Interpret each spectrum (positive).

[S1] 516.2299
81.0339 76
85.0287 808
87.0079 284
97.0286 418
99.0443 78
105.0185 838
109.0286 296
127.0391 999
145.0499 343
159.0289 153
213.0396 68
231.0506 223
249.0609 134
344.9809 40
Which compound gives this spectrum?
C20H38NO14+; most likely C20H34O14 as [M+NH4]+. No structure assigned. (p = 0.99). RT 133 s.
Annotated peaks: 249.0609 C9H13O8+ | 231.0506 C9H11O7+ | 213.0396 C9H9O6+ | 159.0289 C6H7O5+ | 145.0499 C6H9O4+ | 127.0391 C6H7O3+ | 109.0286 C6H5O2+ | 105.0185 C3H5O4+ | 99.0443 C5H7O2+ | 97.0286 C5H5O2+ | 87.0079 C3H3O3+ | 85.0287 C4H5O2+ | 81.0339 C5H5O+

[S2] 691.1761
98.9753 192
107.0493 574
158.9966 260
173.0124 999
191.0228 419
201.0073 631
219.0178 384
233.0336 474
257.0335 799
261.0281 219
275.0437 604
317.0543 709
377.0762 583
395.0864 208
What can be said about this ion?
No confident match or formula. RT 127 s.

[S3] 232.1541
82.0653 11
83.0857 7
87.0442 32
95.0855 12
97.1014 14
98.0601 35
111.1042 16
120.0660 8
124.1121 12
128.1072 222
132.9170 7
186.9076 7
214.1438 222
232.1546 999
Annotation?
Precursor ion composition C11H22NO4+; no structure assigned. RT 132 s.
Annotated peaks: 232.1546 C11H22NO4+ precursor | 214.1438 C11H20NO3+ (H2O lost) | 128.1072 C7H14NO+ | 124.1121 C8H14N+ | 98.0601 C5H8NO+ | 97.1014 C7H13+ | 95.0855 C7H11+ | 87.0442 C4H7O2+ | 82.0653 C5H8N+

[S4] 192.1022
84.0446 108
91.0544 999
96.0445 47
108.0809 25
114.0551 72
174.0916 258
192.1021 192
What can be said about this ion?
Composition C11H14NO2+; not identified further. May be an in-source fragment. (p = 1.00). RT 133 s.
Annotated peaks: 192.1021 C11H14NO2+ precursor | 174.0916 C11H12NO+ (H2O lost) | 114.0551 C5H8NO2+ (C6H6 lost) | 96.0445 C5H6NO+ (C6H8O lost) | 91.0544 C7H7+ | 84.0446 C4H6NO+

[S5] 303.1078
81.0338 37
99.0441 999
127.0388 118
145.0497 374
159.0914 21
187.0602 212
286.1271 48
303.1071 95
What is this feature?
Composition C13H19O8+; not identified further. (p = 0.98). RT 126 s.
Annotated peaks: 303.1071 C13H19O8+ precursor | 187.0602 C8H11O5+ | 145.0497 C6H9O4+ | 127.0388 C6H7O3+ | 99.0441 C5H7O2+

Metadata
Species: Cucumis melo
Instrument: Q Exactive
Preparation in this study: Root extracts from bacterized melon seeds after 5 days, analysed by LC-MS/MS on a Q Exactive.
Material: seed root
Setting: root position: inicio
Time: 5 days
Treatment: uninoculated control
Dataset: Bacterized roots 3
Tags: bacterial interactions
